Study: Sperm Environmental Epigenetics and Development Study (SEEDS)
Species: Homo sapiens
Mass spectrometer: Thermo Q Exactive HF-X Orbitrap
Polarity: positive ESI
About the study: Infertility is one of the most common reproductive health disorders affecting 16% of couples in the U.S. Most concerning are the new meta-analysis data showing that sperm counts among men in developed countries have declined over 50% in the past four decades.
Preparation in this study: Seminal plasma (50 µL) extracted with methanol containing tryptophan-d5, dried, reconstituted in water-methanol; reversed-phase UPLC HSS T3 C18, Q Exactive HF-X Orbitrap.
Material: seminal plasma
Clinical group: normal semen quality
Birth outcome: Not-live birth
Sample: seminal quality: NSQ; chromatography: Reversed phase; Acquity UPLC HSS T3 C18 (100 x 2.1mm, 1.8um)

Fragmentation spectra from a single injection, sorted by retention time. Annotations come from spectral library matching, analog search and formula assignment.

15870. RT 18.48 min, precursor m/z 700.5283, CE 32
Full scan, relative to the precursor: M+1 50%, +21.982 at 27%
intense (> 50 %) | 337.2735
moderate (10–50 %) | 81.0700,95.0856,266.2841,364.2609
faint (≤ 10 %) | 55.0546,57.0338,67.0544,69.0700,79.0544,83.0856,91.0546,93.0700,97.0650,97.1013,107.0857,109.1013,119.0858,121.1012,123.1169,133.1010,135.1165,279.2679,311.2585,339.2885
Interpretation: [M+H]+ of C39H74NO7P. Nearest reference: PE O-34:3; the fit is partial. Class: ether phosphatidylethanolamine.
Fragment ions: m/z 364.2609 C18H39NO4P+; m/z 337.2735 C21H37O3+; m/z 266.2841 C18H36N+; m/z 135.1165 C10H15+; m/z 133.1010 C10H13+; m/z 123.1169 C9H15+; m/z 121.1012 C9H13+; m/z 119.0858 C9H11+; m/z 109.1013 C8H13+; m/z 107.0857 C8H11+; m/z 97.1013 C7H13+; m/z 95.0856 C7H11+; m/z 93.0700 C7H9+

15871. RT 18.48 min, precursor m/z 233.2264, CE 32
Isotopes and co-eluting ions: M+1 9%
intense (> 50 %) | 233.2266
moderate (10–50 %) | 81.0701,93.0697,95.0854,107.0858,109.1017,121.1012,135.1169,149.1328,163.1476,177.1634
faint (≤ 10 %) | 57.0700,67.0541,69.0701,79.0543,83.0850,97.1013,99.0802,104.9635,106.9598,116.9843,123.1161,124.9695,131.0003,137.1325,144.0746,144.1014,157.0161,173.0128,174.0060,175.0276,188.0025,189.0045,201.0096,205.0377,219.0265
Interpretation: Ion formula C17H29+; adduct and structure open. (p = 1.00).
Fragment ions: m/z 233.2266 C17H29+ precursor; m/z 177.1634 C13H21+ loss of C4H8; m/z 163.1476 C12H19+ loss of C5H10; m/z 149.1328 C11H17+ loss of C6H12; m/z 137.1325 C10H17+ loss of C7H12; m/z 135.1169 C10H15+ loss of C7H14; m/z 123.1161 C9H15+; m/z 121.1012 C9H13+; m/z 109.1017 C8H13+; m/z 107.0858 C8H11+; m/z 97.1013 C7H13+; m/z 95.0854 C7H11+; m/z 93.0697 C7H9+; m/z 83.0850 C6H11+; m/z 81.0701 C6H9+; m/z 79.0543 C6H7+; m/z 69.0701 C5H9+; m/z 67.0541 C5H7+; m/z 57.0700 C4H9+

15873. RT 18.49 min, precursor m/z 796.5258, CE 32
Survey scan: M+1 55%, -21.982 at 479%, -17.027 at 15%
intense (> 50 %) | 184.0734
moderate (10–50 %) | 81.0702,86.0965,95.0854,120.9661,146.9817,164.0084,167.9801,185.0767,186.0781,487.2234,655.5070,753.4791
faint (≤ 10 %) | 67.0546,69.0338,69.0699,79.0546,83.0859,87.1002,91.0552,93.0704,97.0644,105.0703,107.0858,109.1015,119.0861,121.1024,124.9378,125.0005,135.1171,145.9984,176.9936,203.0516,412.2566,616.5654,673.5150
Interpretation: Ion formula C45H76NNaO7P+; adduct and structure open. Likely class: Glycerophospholipids. (p = 0.92).
Fragment ions: m/z 164.0084 C2H8NNaO4P+; m/z 146.9817 C2H5NaO4P+; m/z 145.9984 C2H6NNaO3P+; m/z 119.0861 C9H11+; m/z 109.1015 C8H13+; m/z 107.0858 C8H11+; m/z 105.0703 C8H9+; m/z 95.0854 C7H11+; m/z 93.0704 C7H9+; m/z 91.0552 C7H7+; m/z 86.0965 C5H12N+; m/z 83.0859 C6H11+; m/z 81.0702 C6H9+; m/z 79.0546 C6H7+; m/z 69.0699 C5H9+; m/z 69.0338 C4H5O+; m/z 67.0546 C5H7+

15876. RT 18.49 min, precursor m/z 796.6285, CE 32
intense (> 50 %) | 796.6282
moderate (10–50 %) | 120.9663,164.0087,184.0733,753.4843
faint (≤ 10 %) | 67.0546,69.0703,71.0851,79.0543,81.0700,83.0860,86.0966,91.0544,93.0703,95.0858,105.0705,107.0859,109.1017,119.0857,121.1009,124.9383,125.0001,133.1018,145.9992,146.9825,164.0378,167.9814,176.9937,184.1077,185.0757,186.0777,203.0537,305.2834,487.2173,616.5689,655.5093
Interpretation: Ion formula C43H88N3NaO6P+; adduct and structure open. Another ion of the same compound would help confirm this. (p = 0.92).
Fragment ions: m/z 796.6282 C43H88N3NaO6P+ precursor; m/z 305.2834 C21H37O+; m/z 184.1077 C8H14N3O2+; m/z 146.9825 C2H5NaO4P+; m/z 133.1018 C10H13+; m/z 121.1009 C9H13+; m/z 119.0857 C9H11+; m/z 109.1017 C8H13+; m/z 107.0859 C8H11+; m/z 105.0705 C8H9+; m/z 95.0858 C7H11+; m/z 93.0703 C7H9+; m/z 91.0544 C7H7+; m/z 86.0966 C5H12N+; m/z 83.0860 C6H11+; m/z 81.0700 C6H9+; m/z 79.0543 C6H7+; m/z 71.0851 C5H11+; m/z 69.0703 C5H9+; m/z 67.0546 C5H7+

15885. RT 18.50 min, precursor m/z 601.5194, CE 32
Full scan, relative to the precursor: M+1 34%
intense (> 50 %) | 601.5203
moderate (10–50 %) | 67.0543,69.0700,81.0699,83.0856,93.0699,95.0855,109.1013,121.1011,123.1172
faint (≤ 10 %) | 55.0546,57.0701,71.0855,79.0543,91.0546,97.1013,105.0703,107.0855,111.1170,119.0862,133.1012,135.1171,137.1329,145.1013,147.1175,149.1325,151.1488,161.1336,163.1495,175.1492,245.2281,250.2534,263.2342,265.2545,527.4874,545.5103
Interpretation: Ion formula C39H69O4+; adduct and structure open. Likely class: Glycerolipids. (p = 0.99).
Fragment ions: m/z 601.5203 C39H69O4+ precursor; m/z 175.1492 C13H19+; m/z 151.1488 C11H19+; m/z 149.1325 C11H17+; m/z 147.1175 C11H15+; m/z 145.1013 C11H13+; m/z 137.1329 C10H17+; m/z 135.1171 C10H15+; m/z 133.1012 C10H13+; m/z 123.1172 C9H15+; m/z 121.1011 C9H13+; m/z 119.0862 C9H11+; m/z 111.1170 C8H15+; m/z 109.1013 C8H13+; m/z 107.0855 C8H11+; m/z 105.0703 C8H9+; m/z 97.1013 C7H13+; m/z 95.0855 C7H11+; m/z 93.0699 C7H9+; m/z 91.0546 C7H7+; m/z 83.0856 C6H11+; m/z 81.0699 C6H9+; m/z 79.0543 C6H7+; m/z 71.0855 C5H11+; m/z 69.0700 C5H9+; m/z 67.0543 C5H7+; m/z 57.0701 C4H9+; m/z 55.0546 C4H7+

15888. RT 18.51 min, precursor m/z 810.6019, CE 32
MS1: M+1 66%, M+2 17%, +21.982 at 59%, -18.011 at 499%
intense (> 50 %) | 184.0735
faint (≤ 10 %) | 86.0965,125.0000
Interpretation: Likely formula C46H84NO8P ([M+H]+, ion C46H85NO8P+). Likely class: Glycerophospholipids. (p = 0.93).
Fragment ions: m/z 184.0735 C5H15NO4P+; m/z 125.0000 C2H6O4P+; m/z 86.0965 C5H12N+

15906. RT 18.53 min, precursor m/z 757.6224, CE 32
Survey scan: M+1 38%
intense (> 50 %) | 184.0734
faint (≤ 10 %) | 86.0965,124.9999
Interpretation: Lipid: SM 38:2;O2 (C43H85N2O6P, [M+H]+).
Fragment ions: m/z 184.0734 C5H15NO4P+; m/z 124.9999 C2H6O4P+; m/z 86.0965 C5H12N+

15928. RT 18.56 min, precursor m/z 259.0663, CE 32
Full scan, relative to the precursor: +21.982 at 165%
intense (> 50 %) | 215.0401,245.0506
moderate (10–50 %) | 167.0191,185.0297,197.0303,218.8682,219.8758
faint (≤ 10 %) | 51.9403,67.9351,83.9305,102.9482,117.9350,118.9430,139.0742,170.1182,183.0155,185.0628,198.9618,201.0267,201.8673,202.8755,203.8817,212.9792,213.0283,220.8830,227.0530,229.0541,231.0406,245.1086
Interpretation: Not annotated.

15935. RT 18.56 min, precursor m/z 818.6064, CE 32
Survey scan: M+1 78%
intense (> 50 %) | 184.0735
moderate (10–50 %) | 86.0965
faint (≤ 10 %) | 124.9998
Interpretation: Level 3: PC O-40:7 | C48H84NO7P | [M+H]+.
Fragment ions: m/z 184.0735 C5H15NO4P+; m/z 124.9998 C2H6O4P+; m/z 86.0965 C5H12N+

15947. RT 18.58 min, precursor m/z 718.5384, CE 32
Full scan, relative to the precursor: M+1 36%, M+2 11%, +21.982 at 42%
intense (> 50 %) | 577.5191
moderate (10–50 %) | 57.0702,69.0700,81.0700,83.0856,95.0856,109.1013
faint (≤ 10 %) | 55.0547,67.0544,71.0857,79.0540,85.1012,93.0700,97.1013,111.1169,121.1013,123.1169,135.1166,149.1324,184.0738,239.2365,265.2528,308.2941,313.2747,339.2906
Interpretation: PE 34:1, C39H76NO8P, [M+H]+; phosphatidylethanolamine by its class-specific fragments.
Fragment ions: m/z 577.5191 C37H69O4+; m/z 308.2941 C20H38NO+; m/z 265.2528 C18H33O+; m/z 239.2365 C16H31O+; m/z 135.1166 C10H15+; m/z 123.1169 C9H15+; m/z 121.1013 C9H13+; m/z 109.1013 C8H13+; m/z 97.1013 C7H13+; m/z 95.0856 C7H11+; m/z 85.1012 C6H13+; m/z 83.0856 C6H11+; m/z 81.0700 C6H9+; m/z 71.0857 C5H11+; m/z 69.0700 C5H9+; m/z 67.0544 C5H7+; m/z 57.0702 C4H9+; m/z 55.0547 C4H7+

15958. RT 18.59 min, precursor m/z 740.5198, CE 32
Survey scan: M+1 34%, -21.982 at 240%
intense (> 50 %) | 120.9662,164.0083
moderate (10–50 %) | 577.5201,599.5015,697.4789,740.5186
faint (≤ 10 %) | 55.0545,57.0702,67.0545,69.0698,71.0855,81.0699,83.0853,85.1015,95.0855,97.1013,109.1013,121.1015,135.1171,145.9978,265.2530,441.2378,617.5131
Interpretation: Likely formula C39H76NO8P ([M+Na]+, ion C39H76NNaO8P+). Likely class: Glycerophospholipids. (p = 0.91).
Fragment ions: m/z 740.5186 C39H76NNaO8P+ precursor; m/z 697.4789 C37H71NaO8P+ loss of C2H5N; m/z 599.5015 C37H68NaO4+; m/z 577.5201 C37H69O4+; m/z 441.2378 C21H39NaO6P+; m/z 164.0083 C2H8NNaO4P+; m/z 109.1013 C8H13+; m/z 97.1013 C7H13+; m/z 95.0855 C7H11+; m/z 83.0853 C6H11+; m/z 81.0699 C6H9+; m/z 71.0855 C5H11+; m/z 69.0698 C5H9+; m/z 67.0545 C5H7+; m/z 57.0702 C4H9+

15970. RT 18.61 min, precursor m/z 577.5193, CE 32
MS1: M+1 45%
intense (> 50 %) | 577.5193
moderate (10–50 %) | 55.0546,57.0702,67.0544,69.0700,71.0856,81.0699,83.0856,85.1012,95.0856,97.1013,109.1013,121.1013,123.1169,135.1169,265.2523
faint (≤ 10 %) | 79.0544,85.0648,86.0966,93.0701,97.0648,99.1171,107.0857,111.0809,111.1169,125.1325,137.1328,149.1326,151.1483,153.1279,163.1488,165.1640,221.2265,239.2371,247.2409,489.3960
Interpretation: Ion formula C37H69O4+; adduct and structure open. Likely class: Glycerolipids. (p = 1.00).
Fragment ions: m/z 577.5193 C37H69O4+ precursor; m/z 265.2523 C18H33O+; m/z 239.2371 C16H31O+; m/z 165.1640 C12H21+; m/z 163.1488 C12H19+; m/z 153.1279 C10H17O+; m/z 151.1483 C11H19+; m/z 149.1326 C11H17+; m/z 137.1328 C10H17+; m/z 135.1169 C10H15+; m/z 125.1325 C9H17+; m/z 123.1169 C9H15+; m/z 121.1013 C9H13+; m/z 111.1169 C8H15+; m/z 109.1013 C8H13+; m/z 107.0857 C8H11+; m/z 97.1013 C7H13+; m/z 95.0856 C7H11+; m/z 93.0701 C7H9+; m/z 85.1012 C6H13+; m/z 83.0856 C6H11+; m/z 81.0699 C6H9+; m/z 79.0544 C6H7+; m/z 71.0856 C5H11+; m/z 69.0700 C5H9+; m/z 67.0544 C5H7+; m/z 57.0702 C4H9+; m/z 55.0546 C4H7+

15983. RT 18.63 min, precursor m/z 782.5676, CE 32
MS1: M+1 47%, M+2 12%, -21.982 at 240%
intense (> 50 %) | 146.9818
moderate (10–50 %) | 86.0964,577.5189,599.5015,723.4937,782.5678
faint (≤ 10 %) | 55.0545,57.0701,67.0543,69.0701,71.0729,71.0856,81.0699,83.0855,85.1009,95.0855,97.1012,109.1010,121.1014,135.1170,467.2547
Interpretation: Ion formula C42H82NNaO8P+; adduct and structure open. Likely class: Glycerophospholipids. (p = 1.00).
Fragment ions: m/z 782.5678 C42H82NNaO8P+ precursor; m/z 723.4937 C39H73NaO8P+ loss of C3H9N; m/z 599.5015 C37H68NaO4+; m/z 146.9818 C2H5NaO4P+; m/z 109.1010 C8H13+; m/z 95.0855 C7H11+; m/z 86.0964 C5H12N+; m/z 83.0855 C6H11+; m/z 81.0699 C6H9+; m/z 57.0701 C4H9+

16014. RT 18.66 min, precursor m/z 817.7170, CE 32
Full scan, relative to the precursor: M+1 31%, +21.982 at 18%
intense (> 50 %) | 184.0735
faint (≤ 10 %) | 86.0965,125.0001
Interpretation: SM 42:0;O2, C47H97N2O6P, [M+H]+; sphingomyelin by its class-specific fragments.
Fragment ions: m/z 184.0735 C5H15NO4P+; m/z 125.0001 C2H6O4P+; m/z 86.0965 C5H12N+

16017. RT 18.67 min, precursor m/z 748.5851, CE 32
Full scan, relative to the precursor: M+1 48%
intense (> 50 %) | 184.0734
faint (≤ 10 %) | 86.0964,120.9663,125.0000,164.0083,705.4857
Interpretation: PC 33:0, C41H82NO8P, [M+H]+; phosphatidylcholine by its class-specific fragments.
Fragment ions: m/z 184.0734 C5H15NO4P+; m/z 125.0000 C2H6O4P+; m/z 86.0964 C5H12N+

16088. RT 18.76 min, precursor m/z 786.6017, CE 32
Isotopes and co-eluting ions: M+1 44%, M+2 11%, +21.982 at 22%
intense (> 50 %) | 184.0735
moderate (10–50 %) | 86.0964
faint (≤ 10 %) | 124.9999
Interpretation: phosphatidylcholine; PC 36:2; C44H84NO8P; [M+H]+.
Fragment ions: m/z 184.0735 C5H15NO4P+; m/z 124.9999 C2H6O4P+; m/z 86.0964 C5H12N+

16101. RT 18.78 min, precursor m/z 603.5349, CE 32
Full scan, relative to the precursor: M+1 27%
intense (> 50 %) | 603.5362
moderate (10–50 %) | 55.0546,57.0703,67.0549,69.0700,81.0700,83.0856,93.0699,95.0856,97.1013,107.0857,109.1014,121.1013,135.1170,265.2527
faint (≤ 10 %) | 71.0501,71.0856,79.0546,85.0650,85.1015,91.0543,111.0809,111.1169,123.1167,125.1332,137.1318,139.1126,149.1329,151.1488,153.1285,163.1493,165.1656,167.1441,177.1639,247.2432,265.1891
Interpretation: Likely formula C39H72O5 ([M+H-H2O]+, ion C39H71O4+). Likely class: Glycerolipids. (p = 0.95).
Fragment ions: m/z 603.5362 C39H71O4+ precursor; m/z 265.2527 C18H33O+; m/z 247.2432 C18H31+; m/z 151.1488 C11H19+; m/z 149.1329 C11H17+; m/z 137.1318 C10H17+; m/z 135.1170 C10H15+; m/z 123.1167 C9H15+; m/z 121.1013 C9H13+; m/z 111.1169 C8H15+; m/z 111.0809 C7H11O+; m/z 109.1014 C8H13+; m/z 107.0857 C8H11+; m/z 97.1013 C7H13+; m/z 95.0856 C7H11+; m/z 93.0699 C7H9+; m/z 85.1015 C6H13+; m/z 83.0856 C6H11+; m/z 81.0700 C6H9+; m/z 79.0546 C6H7+; m/z 71.0856 C5H11+; m/z 69.0700 C5H9+; m/z 67.0549 C5H7+; m/z 57.0703 C4H9+; m/z 55.0546 C4H7+

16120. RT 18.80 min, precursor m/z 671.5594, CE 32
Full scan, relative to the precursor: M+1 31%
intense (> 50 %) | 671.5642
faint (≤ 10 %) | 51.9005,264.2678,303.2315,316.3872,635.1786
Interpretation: Unknown.
